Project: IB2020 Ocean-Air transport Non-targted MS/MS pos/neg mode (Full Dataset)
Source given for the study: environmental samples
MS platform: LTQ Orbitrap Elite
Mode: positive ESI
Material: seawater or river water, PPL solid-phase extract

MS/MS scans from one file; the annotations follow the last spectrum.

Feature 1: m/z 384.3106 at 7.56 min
1. 384.3097 = 1000 C22H42NO4+ precursor
2. 123.1163 = 146 C9H15+
3. 140.1428 = 123 C9H18N+
4. 58.0647 = 119 C3H8N+
5. 298.0596 = 59
6. 245.1738 = 36 C13H25O4+ (loss of C9H17N)
7. 84.0803 = 19 C5H10N+
8. 81.0695 = 13 C6H9+
Feature 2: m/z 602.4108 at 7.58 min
1. 139.1111 = 1000 C9H15O+
2. 133.0853 = 548 C6H13O3+
3. 89.0591 = 510 C4H9O2+
4. 183.1372 = 424 C11H19O2+
5. 171.1372 = 218 C10H19O2+
6. 121.1006 = 181 C9H13+
7. 177.1113 = 132 C8H17O4+
8. 111.1162 = 64 C8H15+
9. 245.1738 = 55 C13H25O4+
10. 81.0693 = 53 C6H9+
11. 131.0694 = 48 C6H11O3+
12. 117.0903 = 47 C6H13O2+
13. 201.1471 = 44 C11H21O3+
14. 69.0693 = 43 C5H9+
Feature 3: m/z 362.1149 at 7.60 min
1. 138.9939 = 1000 C7H4ClO+ (piece *C(=O)c1ccc(Cl)cc1)
2. 316.1086 = 895 C18H19ClNO2+ (loss of CH2O2)
3. 276.0775 = 560 C15H15ClNO2+ (piece *Oc1ccc(CCNC(=O)c2ccc(Cl)cc2)cc1)
4. 121.0642 = 353 C8H9O+
5. 161.0954 = 176 C11H13O+
6. 207.1007 = 78 C12H15O3+ (piece *CCc1ccc(OC(C)(C)C(=O)O)cc1)
Feature 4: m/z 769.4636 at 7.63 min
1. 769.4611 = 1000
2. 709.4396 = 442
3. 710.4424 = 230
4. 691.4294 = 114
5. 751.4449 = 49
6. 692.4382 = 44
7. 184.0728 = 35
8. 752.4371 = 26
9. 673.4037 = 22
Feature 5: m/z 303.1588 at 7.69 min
1. 303.1585 = 1000 C18H23O4+ precursor
2. 285.1474 = 419 C18H21O3+ (loss of H2O)
3. 243.1369 = 164 C16H19O2+ (loss of C2H4O2)
4. 245.1160 = 75 C15H17O3+ (loss of C3H6O)
5. 257.1526 = 57 C17H21O2+ (loss of CH2O2)
6. 219.1005 = 47 C13H15O3+ (loss of C5H8O)
7. 261.1471 = 35 C16H21O3+ (loss of C2H2O)
8. 285.1836 = 33
9. 203.1062 = 23 C13H15O2+ (loss of C5H8O2)
10. 229.1210 = 19 C15H17O2+ (loss of C3H6O2)
11. 243.1030 = 19
12. 227.1061 = 19 C15H15O2+ (loss of C3H8O2)
13. 201.0903 = 17 C13H13O2+ (loss of C5H10O2)
Feature 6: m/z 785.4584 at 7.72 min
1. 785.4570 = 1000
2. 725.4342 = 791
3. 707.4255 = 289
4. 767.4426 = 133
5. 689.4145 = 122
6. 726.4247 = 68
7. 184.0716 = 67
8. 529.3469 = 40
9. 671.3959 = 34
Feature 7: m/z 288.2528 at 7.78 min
1. 88.0751 = 1000 C4H10NO+
2. 227.1997 = 916 C14H27O2+ (loss of C2H7NO)
3. 288.2531 = 592 C16H34NO3+ precursor
4. 106.0857 = 270 C4H12NO2+ (loss of C12H22O)
5. 70.0647 = 46 C4H8N+
Feature 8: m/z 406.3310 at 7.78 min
1. 371.2928 = 1000 C25H39O2+ (loss of H2O + NH3)
2. 388.3196 = 959 C25H42NO2+ (loss of H2O)
3. 339.2664 = 135 C24H35O+ (loss of CH9NO2)
4. 215.1778 = 121 C16H23+ (loss of C9H21NO3)
5. 261.1830 = 93 C17H25O2+ (loss of C8H19NO)
6. 161.1312 = 85 C12H17+
7. 163.1471 = 82 C12H19+
8. 243.2094 = 81 C18H27+ (loss of C7H17NO3)
9. 279.1527 = 79
10. 149.1315 = 76 C11H17+
11. 135.1157 = 75 C10H15+
12. 235.1678 = 73 C15H23O2+ (loss of C10H21NO)
13. 321.2553 = 72 C24H33+ (loss of CH11NO3)
14. 229.1940 = 71 C17H25+ (loss of C8H19NO3)
Feature 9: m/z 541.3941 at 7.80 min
1. 59.0487 = 1000 C3H7O+
2. 117.0903 = 855 C6H13O2+
3. 175.1324 = 173 C9H19O3+
4. 115.0747 = 122 C6H11O2+
5. 57.0331 = 89 C3H5O+
6. 99.0799 = 74 C6H11O+
Feature 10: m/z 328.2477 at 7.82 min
1. 158.1170 = 1000 C8H16NO2+ (loss of C10H18O2)
2. 176.1275 = 826 C8H18NO3+ (loss of C10H16O)
3. 140.1065 = 294 C8H14NO+ (loss of C10H20O3)
4. 328.2472 = 217 C18H34NO4+ precursor
5. 310.2367 = 133 C18H32NO3+ (loss of H2O)
6. 159.1204 = 79
7. 141.0905 = 67
8. 177.1309 = 62
9. 135.1164 = 53 C10H15+ (loss of C8H19NO4)
Feature 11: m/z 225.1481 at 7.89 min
1. 225.1467 = 1000 C13H21O3+ precursor
2. 147.1161 = 369 C11H15+ (loss of C2H6O3)
3. 133.1005 = 228 C10H13+ (loss of C3H8O3)
4. 165.1266 = 183 C11H17O+ (loss of C2H4O2)
5. 193.1215 = 127 C12H17O2+ (loss of CH4O)
6. 109.0641 = 62 C7H9O+ (loss of C6H12O2)
7. 175.1110 = 60 C12H15O+ (loss of CH6O2)
8. 105.0692 = 46 C8H9+ (loss of C5H12O3)
9. 151.1109 = 44 C10H15O+ (loss of C3H6O2)
10. 151.0745 = 42 C9H11O2+ (loss of C4H10O)
11. 91.0535 = 40 C7H7+ (loss of C6H14O3)
12. 207.1369 = 39 C13H19O2+ (loss of H2O)
13. 123.1162 = 38 C9H15+ (loss of C4H6O3)
14. 119.0848 = 27 C9H11+ (loss of C4H10O3)
Feature 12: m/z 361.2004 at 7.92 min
1. 361.1982 = 1000 C21H29O5+ precursor
2. 127.0383 = 504 C6H7O3+
3. 329.1724 = 240 C20H25O4+ (loss of CH4O)
4. 269.1517 = 198 C18H21O2+ (loss of C3H8O3)
5. 273.1114 = 121 C16H17O4+ (loss of C5H12O)
6. 311.1624 = 97 C20H23O3+ (loss of CH6O2)
7. 343.1892 = 92 C21H27O4+ (loss of H2O)
8. 283.1690 = 81
9. 301.1791 = 65 C19H25O3+ (loss of C2H4O2)
10. 241.1221 = 59
11. 227.1048 = 54 C15H15O2+ (loss of C6H14O3)
12. 301.1434 = 53
13. 315.1934 = 53 C20H27O3+ (loss of CH2O2)
14. 287.1264 = 52 C17H19O4+ (loss of C4H10O)
Feature 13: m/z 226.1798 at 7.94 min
1. 226.1794 = 1000 C13H24NO2+ precursor
2. 180.1741 = 424 C12H22N+ (loss of CH2O2)
3. 163.1476 = 250 C12H19+ (loss of CH5NO2)
4. 198.1846 = 147 C12H24NO+ (loss of CO)
5. 181.1579 = 124 C12H21O+ (loss of CH3NO)
6. 208.1688 = 101 C13H22NO+ (loss of H2O)
7. 173.1319 = 66 C13H17+ (loss of 2 H2O + NH3)
8. 81.0694 = 60 C6H9+ (loss of C7H15NO2)
9. 95.0850 = 59 C7H11+ (loss of C6H13NO2)
10. 83.0850 = 56 C6H11+ (loss of C7H13NO2)
11. 107.0850 = 47 C8H11+ (loss of C5H13NO2)
12. 121.1006 = 45 C9H13+ (loss of C4H11NO2)
13. 97.1006 = 44 C7H13+ (loss of C6H11NO2)
14. 124.1116 = 30 C8H14N+ (loss of C5H10O2)
Feature 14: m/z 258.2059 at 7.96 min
1. 226.1793 = 1000 C13H24NO2+ (loss of CH4O)
2. 163.1475 = 149 C12H19+ (loss of C2H9NO3)
3. 181.1579 = 120 C12H21O+ (loss of C2H7NO2)
4. 180.1740 = 108 C12H22N+ (loss of C2H6O3)
5. 198.1845 = 64 C12H24NO+ (loss of C2H4O2)
6. 173.1317 = 57 C13H17+ (loss of CH11NO3)
7. 208.1687 = 48 C13H22NO+ (loss of CH6O2)
Feature 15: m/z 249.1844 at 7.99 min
1. 231.1732 = 1000 C16H23O+ (loss of H2O)
2. 249.1833 = 823 C16H25O2+ precursor
3. 161.0953 = 96 C11H13O+ (loss of C5H12O)
4. 189.1268 = 66 C13H17O+ (loss of C3H8O)
5. 191.1418 = 51 C13H19O+ (loss of C3H6O)
6. 189.1627 = 45 C14H21+ (loss of C2H4O2)
7. 217.1214 = 43
Feature 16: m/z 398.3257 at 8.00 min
1. 398.3261 = 1000 C23H44NO4+ precursor
2. 140.1427 = 269 C9H18N+
3. 123.1161 = 149 C9H15+
4. 58.0647 = 127 C3H8N+
5. 203.1266 = 56 C10H19O4+ (loss of C13H25N)
6. 84.0804 = 15 C5H10N+
7. 81.0695 = 14 C6H9+
8. 342.2632 = 11 C19H36NO4+ (loss of C4H8)
Feature 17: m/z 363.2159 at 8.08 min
1. 363.2148 = 1000 C21H31O5+ precursor
2. 129.0541 = 417 C6H9O3+
3. 331.1892 = 241 C20H27O4+ (loss of CH4O)
4. 345.2042 = 107 C21H29O4+ (loss of H2O)
5. 275.1266 = 93 C16H19O4+ (loss of C5H12O)
6. 271.1685 = 68 C18H23O2+ (loss of C3H8O3)
7. 307.1527 = 57 C17H23O5+ (loss of C4H8)
8. 289.1422 = 51 C17H21O4+ (loss of C4H10O)
9. 215.1059 = 46 C14H15O2+ (loss of C7H16O3)
10. 159.1163 = 45 C12H15+
11. 313.1785 = 44 C20H25O3+ (loss of CH6O2)
12. 101.0591 = 31 C5H9O2+
13. 303.1945 = 26 C19H27O3+ (loss of C2H4O2)
14. 247.1318 = 24 C15H19O3+ (loss of C6H12O2)
Feature 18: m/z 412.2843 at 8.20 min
1. 412.2843 = 1000 C26H38NO3+ precursor
2. 96.0802 = 711 C6H10N+
3. 112.0752 = 493 C6H10NO+
4. 394.2743 = 298
5. 204.1008 = 211 C12H14NO2+
6. 269.1885 = 202 C19H25O+ (loss of C7H13NO2)
7. 136.0746 = 147 C8H10NO+
8. 377.2704 = 139 C26H35NO+•
9. 159.1162 = 125 C12H15+
10. 119.0852 = 125 C9H11+
11. 147.1158 = 121 C11H15+
12. 121.1004 = 115 C9H13+
13. 271.2241 = 111
14. 95.0850 = 102 C7H11+
Feature 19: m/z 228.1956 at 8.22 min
1. 210.1845 = 1000 C13H24NO+ (loss of H2O)
2. 175.1475 = 934 C13H19+ (loss of 2 H2O + NH3)
3. 228.1951 = 613 C13H26NO2+ precursor
4. 95.0850 = 531 C7H11+ (loss of C6H15NO2)
5. 109.1006 = 520 C8H13+ (loss of C5H13NO2)
6. 193.1581 = 482 C13H21O+ (loss of H2O + NH3)
7. 83.0850 = 242 C6H11+ (loss of C7H15NO2)
8. 97.1006 = 234 C7H13+ (loss of C6H13NO2)
9. 81.0694 = 182 C6H9+ (loss of C7H17NO2)
10. 133.1007 = 172 C10H13+ (loss of C3H13NO2)
11. 211.1690 = 160 C13H23O2+ (loss of NH3)
12. 151.1476 = 147 C11H19+ (loss of C2H7NO2)
13. 119.0850 = 131 C9H11+ (loss of C4H15NO2)
14. 147.1163 = 115 C11H15+ (loss of C2H11NO2)
Feature 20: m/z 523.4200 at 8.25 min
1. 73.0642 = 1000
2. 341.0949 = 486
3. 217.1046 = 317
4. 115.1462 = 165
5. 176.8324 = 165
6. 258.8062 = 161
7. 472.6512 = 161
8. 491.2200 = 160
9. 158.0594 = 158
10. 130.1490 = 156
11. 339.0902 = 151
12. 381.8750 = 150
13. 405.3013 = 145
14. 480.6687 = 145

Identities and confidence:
1 (384.3106): Composition C22H42NO4+; not identified further. Likely class: Fatty Acyls.
2 (602.4108): C28H60NO12+; most likely C28H56O12 as [M+NH4]+. No structure assigned. Likely class: Fatty Acyls. Confidence 0.99.
3 (362.1149): [M+H]+ of bezafibrate (C19H20ClNO4); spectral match. CC(C)(Oc1ccc(CCNC(=O)c2ccc(Cl)cc2)cc1)C(=O)O
4 (769.4636): Unassigned.
5 (303.1588): Composition C18H23O4+; not identified further. Confidence 1.00.
6 (785.4584): No confident match or formula.
7 (288.2528): Lauryl diethanolamide, CCCCCCCCCCCC(=O)N(CCO)CCO or a close isomer (C16H33NO3, [M+H]+). Likely class: Fatty Acyls. Confidence 0.96.
Ranked candidates for C16H33NO3 [M+H]+: Lauryl diethanolamide, CCCCCCCCCCCC(=O)N(CCO)CCO: 0.15; none of these: 0.85
8 (406.3310): C25H44NO3+; most likely C25H43NO3 as [M+H]+. No structure assigned. Likely class: Steroids and steroid derivatives. Confidence 0.88.
Ranked candidates for C25H43NO3 [M+H]+: COC(=O)CCC(C)C1CCC2C3CCC4CC(N)CCC4(C)C3CC(O)C12C (in silico): 0.11; COC(=O)CCC(C)C1CCC2C3C(O)CC4CC(N)CCC4(C)C3CCC12C: 0.04; COC(=O)CCC(C)C1CCC2C3CCC4CC(O)CCC4(C)C3CC(N)C12C: 0.03; none of these: 0.82
9 (541.3941): [M+H]+ of C27H56O10. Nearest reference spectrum PPG (9), CC(COC(C)COC(C)COC(C)COC(C)COC(C)COC(C)CO)OCC(C)OCC(C)O; the fit is partial, so an isomer is as likely.
10 (328.2477): C18H33NO4, [M+H]+, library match (level 2). SMILES CC(C)CC1NC(=O)CCCCCCCC(C)OC(=O)CC1O No standard was run, so an isomer is possible.
11 (225.1481): C13H21O3+; most likely C13H20O3 as [M+H]+. No structure assigned. Confidence 0.99.
Ranked candidates for C13H20O3 [M+H]+: Methyl jasmonate, CCC=CCC1C(=O)CCC1CC(=O)OC: 0.21; none of these: 0.79
12 (361.2004): Composition C21H29O5+; not identified further. Confidence 0.99.
13 (226.1798): Composition C13H24NO2+; not identified further. Confidence 1.00.
14 (258.2059): C14H28NO3+; most likely C14H27NO3 as [M+H]+. No structure assigned. Likely class: Fatty Acyls.
Ranked candidates for C14H27NO3 [M+H]+: COC(=O)CCCCCCCCCCCC(N)=O (in silico): 0.09; 14-amino-14-oxotetradecanoic acid, NC(=O)CCCCCCCCCCCCC(=O)O (in silico): 0.03; none of these: 0.88
15 (249.1844): C16H25O2+; most likely C16H24O2 as [M+H]+. No structure assigned.
Ranked candidates for C16H24O2 [M+H]+: CC1=C2CC3CC(CO)C(C)C2(CC1=O)C3(C)C: 0.13; CCCC1CCC2=C(CCC3(C)C2=CCC3O)O1: 0.08; CC1(C)CCCC2(C)C1=CC(=O)C1(C)OCCC21: 0.04; none of these: 0.75
16 (398.3257): Composition C23H44NO4+; not identified further. Likely class: Fatty Acyls.
17 (363.2159): Composition C21H31O5+; not identified further.
18 (412.2843): Composition C26H38NO3+; not identified further.
19 (228.1956): Composition C13H26NO2+; not identified further. Confidence 1.00.
20 (523.4200): Not annotated.
